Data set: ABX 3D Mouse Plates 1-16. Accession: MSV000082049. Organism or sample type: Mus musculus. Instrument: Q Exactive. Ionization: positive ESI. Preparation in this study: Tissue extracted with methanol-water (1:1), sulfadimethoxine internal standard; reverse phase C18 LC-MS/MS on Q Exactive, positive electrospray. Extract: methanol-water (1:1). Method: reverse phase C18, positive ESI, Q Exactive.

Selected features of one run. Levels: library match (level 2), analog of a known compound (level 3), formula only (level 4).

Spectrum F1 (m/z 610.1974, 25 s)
430.1346 19 C18H24NO11+
286.0933 6 C12H16NO7+
268.0819 68 C12H14NO6+
250.0720 34 C12H12NO5+
166.0866 32 C9H12NO2+
152.0577 6
127.0390 19 C6H7O3+
124.0396 100 C6H6NO2+
120.0810 33 C8H10N+
109.0289 22 C6H5O2+
106.0288 48 C6H4NO+
85.0286 18 C4H5O2+
81.0338 8 C5H5O+
69.0340 6 C4H5O+
Result: Ion C24H36NO17+, likely [M+H]+ of C24H35NO17; structure open. Likely class: Organooxygen compounds. (p = 0.96)

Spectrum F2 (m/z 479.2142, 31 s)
479.2186 10 C22H31N4O8+ (precursor)
359.0056 23
261.1239 20 C14H17N2O3+
235.1076 5 C12H15N2O3+
233.1290 50 C13H17N2O2+
214.9640 17
138.0547 5 C7H8NO2+
136.0758 27 C8H10NO+
129.1023 16 C6H13N2O+
86.0966 10 C5H12N+
84.0809 18 C5H10N+
84.0446 9 C4H6NO+
72.0812 9 C4H10N+
70.0655 100 C4H8N+
Result: Ion C22H31N4O8+, likely [M+H]+ of C22H30N4O8; structure open. Likely class: Polypeptides. (p = 0.96).
Chance of each structure for C22H30N4O8 [M+H]+: CC(NC(=O)C(Cc1ccc(O)cc1)NC(=O)C1CCCN1)C(=O)NC(CCC(=O)O)C(=O)O (in silico) 21%; other 79%

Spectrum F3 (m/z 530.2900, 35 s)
328.1617 18 C13H22N5O5+
311.1352 56 C13H19N4O5+
310.1508 20
257.1253 18 C10H17N4O4+
240.0977 58 C10H14N3O4+
239.1148 30 C10H15N4O3+
157.1338 26 C8H17N2O+
129.1026 24 C6H13N2O+
129.0659 39 C5H9N2O2+
128.0819 26 C5H10N3O+
101.0712 24 C4H9N2O+
86.0966 100 C5H12N+
84.0446 27 C4H6NO+
70.0655 20 C4H8N+
Result: Ion C22H40N7O8+, likely [M+H]+ of C22H39N7O8; structure open. Likely class: Polypeptides. (p = 0.95)

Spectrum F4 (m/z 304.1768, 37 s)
304.1766 89 C15H22N5O2+ (precursor)
287.1501 15 C15H19N4O2+ (NH3 lost)
246.1319 6
245.1286 100 C14H17N2O2+ (CH5N3 lost)
244.1445 7 C14H18N3O+ (CH4N2O lost)
217.1339 31 C13H17N2O+ (C2H5N3O lost)
200.1072 6 C13H14NO+
175.0867 4 C10H11N2O+
120.0808 6 C8H10N+
98.0601 11 C5H8NO+
Result: The ion is C15H22N5O2+. Likely class: Carboxylic acids and derivatives. (p = 1.00)

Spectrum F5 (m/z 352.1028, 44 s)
208.0606 4 C10H10NO4+
190.0493 19 C10H8NO3+
162.0552 100 C9H8NO2+
147.1131 4
136.0759 9 C8H10NO+
130.0867 4 C6H12NO2+
129.1023 13
127.0388 9 C6H7O3+
120.0809 24 C8H10N+
110.0714 11
86.0966 14 C5H12N+
84.0810 22 C5H10N+
72.0812 15 C4H10N+
70.0654 10 C4H8N+
Result: The ion is C16H18NO8+. (p = 0.99)

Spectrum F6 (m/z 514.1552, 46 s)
418.0892 5
208.0608 20 C10H10NO4+
190.0500 37 C10H8NO3+
162.0551 100 C9H8NO2+
159.0508 4
143.8726 4
127.0392 5 C6H7O3+
120.9366 5
120.0896 4
109.0286 9 C6H5O2+
83.0598 4
70.0653 6 C4H8N+
Result: The ion is C22H28NO13+. (p = 0.97)

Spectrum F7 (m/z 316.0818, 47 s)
270.0767 14 C15H12NO4+ (CH2O2 lost)
243.1608 7
240.1019 10
184.1129 7 C13H14N+
169.0587 8
162.0552 100 C9H8NO2+
130.0653 28 C9H8N+
129.1025 29
110.0713 7
109.0287 54 C6H5O2+
86.0967 41
84.0810 27
72.0812 26
70.0655 31 C4H8N+
Result: Tentative composition C16H14NO6+. (p = 0.69)

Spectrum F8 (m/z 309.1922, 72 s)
309.1924 100 C15H25N4O3+ (precursor)
292.1655 14 C15H22N3O3+ (NH3 lost)
250.1438 43 C14H20NO3+ (CH5N3 lost)
249.1593 12 C14H21N2O2+ (CH4N2O lost)
137.0600 36 C8H9O2+
129.1024 26 C6H13N2O+
115.0868 11 C5H11N2O+
114.1026 26 C5H12N3+
94.9415 6
86.0964 26 C5H12N+
84.0809 30 C5H10N+
80.9634 7
72.0811 29 C4H10N+
70.0657 9 C4H8N+
Result: Ion C15H25N4O3+, likely [M+H]+ of C15H24N4O3; structure open. (p = 0.93).
Chance of each structure for C15H24N4O3 [M+H]+: COc1cc(CCC(=O)NCCCCNC(=N)N)ccc1O (in silico) 11%; COc1ccc(CCC(=O)NCCCCNC(=N)N)cc1O (in silico) 8%; other 81%

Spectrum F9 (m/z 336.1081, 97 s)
283.9800 5
219.1497 5
192.0657 6 C10H10NO3+
174.0555 23 C10H8NO2+
147.0642 5
146.0603 100 C9H8NO+
120.0809 11 C8H10N+
116.9927 4
110.8707 5
109.0287 7 C6H5O2+
86.0964 6 C5H12N+
72.0812 7 C4H10N+
70.0657 7 C4H8N+
56.9867 5
Result: The ion is C16H18NO7+. (p = 1.00).
Chance of each structure for C16H19NO8 [M+H-H2O]+: 2-oxindole-3-acetyl-glucose, O=C(CC1C(=O)Nc2ccccc21)OC1OC(CO)C(O)C(O)C1O 8%; O=C(CC1C(=O)Nc2ccccc21)OCC1OC(O)C(O)C(O)C1O (in silico) 5%; other 87%

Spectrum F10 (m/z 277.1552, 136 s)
277.1544 24 C15H21N2O3+ (precursor)
249.1599 13 C14H21N2O2+ (CO lost)
204.1387 8 C13H18NO+ (C2H3NO2 lost)
171.1133 16 C8H15N2O2+
136.0759 100 C8H10NO+
129.1026 8
120.0809 11
114.0916 6 C6H12NO+
107.0493 30 C7H7O+
86.0966 41 C5H12N+
84.0810 7 C5H10N+
70.0655 9
Result: Level 3: C15H20N2O3 | [M+H]+ | Cyclo(Tyr-Leu) or isomer | CC(C)CC1NC(=O)C(Cc2ccc(O)cc2)NC1=O. (Carboxylic acids and derivatives)

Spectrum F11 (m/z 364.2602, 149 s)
364.2597 64 C20H34N3O3+ (precursor)
347.2324 7 C20H31N2O3+ (NH3 lost)
220.1342 10 C13H18NO2+
206.1179 8 C12H16NO2+
129.1020 17 C6H13N2O+
128.1071 100 C7H14NO+
127.1233 11 C7H15N2+
120.0810 11 C8H10N+
110.0712 14 C5H8N3+
86.0967 38 C5H12N+
84.0810 26 C5H10N+
84.0446 8 C4H6NO+
72.0811 59 C4H10N+
70.0655 41 C4H8N+
Result: Tentative composition C20H34N3O3+. (p = 0.81)

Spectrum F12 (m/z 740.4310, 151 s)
356.1954 8 C16H22N9O+
310.2131 17 C16H28N3O3+
243.1091 44 C9H15N4O4+
228.1344 17 C10H18N3O3+
226.0833 18
211.1077 7 C10H15N2O3+
197.1289 89 C10H17N2O2+
169.1338 100 C9H17N2O+
132.0768 18 C4H10N3O2+
129.1021 8 C6H13N2O+
101.0712 19 C4H9N2O+
86.0966 55 C5H12N+
72.0811 22 C4H10N+
70.0655 85 C4H8N+
Result: Ion C33H58N9O10+, likely [M+H]+ of C33H57N9O10; structure open. Likely class: Polypeptides. (p = 0.94)

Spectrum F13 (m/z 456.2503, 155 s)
456.2500 42 C25H34N3O5+ (precursor)
310.2131 31 C16H28N3O3+
294.2188 40 C16H28N3O2+
222.1128 60 C12H16NO3+
206.1176 58 C12H16NO2+
163.0393 25 C9H7O3+
147.0447 48 C9H7O2+
129.1024 35 C6H13N2O+
110.0714 31 C5H8N3+
86.0966 78 C5H12N+
84.0810 35 C5H10N+
84.0447 22 C4H6NO+
72.0812 100 C4H10N+
70.0655 79 C4H8N+
Result: Ion C25H34N3O5+, likely [M+H]+ of C25H33N3O5; structure open. (p = 0.93)

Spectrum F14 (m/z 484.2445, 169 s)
322.2129 38 C17H28N3O3+
308.1968 13 C16H26N3O3+
234.1127 52 C13H16NO3+
220.0975 20 C12H14NO3+
177.0544 53 C10H9O3+
145.0288 13 C9H5O2+
129.1026 50 C6H13N2O+
120.0810 34 C8H10N+
110.0715 32 C5H8N3+
86.0966 100 C5H12N+
84.0810 61 C5H10N+
84.0446 26 C4H6NO+
72.0811 81 C4H10N+
70.0655 94 C4H8N+
Result: The ion is C26H34N3O6+. (p = 1.00)

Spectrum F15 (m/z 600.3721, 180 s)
353.1820 48 C16H25N4O5+
352.1985 19
257.1246 36 C10H17N4O4+
240.0981 56 C10H14N3O4+
239.1142 53 C10H15N4O3+
146.0927 24 C5H12N3O2+
129.0660 35 C5H9N2O2+
128.0820 29 C5H10N3O+
120.0809 21 C8H10N+
101.0711 24 C4H9N2O+
86.0966 100 C5H12N+
84.0446 31 C4H6NO+
72.0811 54 C4H10N+
70.0655 26 C4H8N+
Result: Ion C27H50N7O8+, likely [M+H]+ of C27H49N7O8; structure open. Likely class: Carboxylic acids and derivatives. (p = 0.99)

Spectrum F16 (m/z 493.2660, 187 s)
397.6786 4
185.1649 27 C10H21N2O+
166.0866 8 C9H12NO2+
129.1025 6 C6H13N2O+
120.0810 32 C8H10N+
110.0713 15 C5H8N3+
101.0709 4 C4H9N2O+
87.0555 5 C3H7N2O+
86.0966 100 C5H12N+
84.0812 17 C5H10N+
84.0445 7 C4H6NO+
72.0811 51 C4H10N+
70.0655 41 C4H8N+
Result: Ion C24H37N4O7+, likely [M+H]+ of C24H36N4O7; structure open. Likely class: Polypeptides. (p = 0.98).
Chance of each structure for C24H36N4O7 [M+H]+: CC(C)CC(NC(=O)C(N)C(C)C)C(=O)NC(CC(=O)O)C(=O)NC(Cc1ccccc1)C(=O)O (in silico) 15%; other 85%

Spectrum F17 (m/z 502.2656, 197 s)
246.1231 10 C13H16N3O2+
229.1551 100 C11H21N2O3+
187.0872 9 C11H11N2O+
132.0807 8 C9H10N+
129.1024 4 C6H13N2O+
115.0504 11 C4H7N2O2+
86.0966 21 C5H12N+
72.0811 11 C4H10N+
70.0655 94 C4H8N+
Result: The ion is C25H36N5O6+. (p = 0.98)

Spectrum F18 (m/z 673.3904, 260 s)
641.9436 7
376.2230 15 C20H30N3O4+
298.1768 12 C14H24N3O4+
211.1447 38 C11H19N2O2+
201.1259 7
183.1494 52 C10H19N2O+
131.9057 6
129.1019 10 C6H13N2O+
120.0810 24 C8H10N+
86.0964 50 C5H12N+
84.0807 12 C5H10N+
74.0606 8 C3H8NO+
72.0812 14 C4H10N+
70.0655 100 C4H8N+
Result: Ion C34H53N6O8+, likely [M+H]+ of C34H52N6O8; structure open. (p = 0.98)
